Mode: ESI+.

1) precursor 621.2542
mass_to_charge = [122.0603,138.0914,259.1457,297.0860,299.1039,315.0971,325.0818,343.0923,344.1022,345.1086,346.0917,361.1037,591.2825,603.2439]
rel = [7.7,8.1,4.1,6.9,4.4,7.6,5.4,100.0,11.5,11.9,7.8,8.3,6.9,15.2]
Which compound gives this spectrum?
Assigned ions: 603.2439 C30H34F3N4O6+, 138.0914 C8H12NO+. Formula only (level 4): C30H35F3N4O7, [M+H]+. tR 5.1 min.

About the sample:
Sample origin: Selaginella kraussiana
Acquired on: Orbitrap Fusion
Sample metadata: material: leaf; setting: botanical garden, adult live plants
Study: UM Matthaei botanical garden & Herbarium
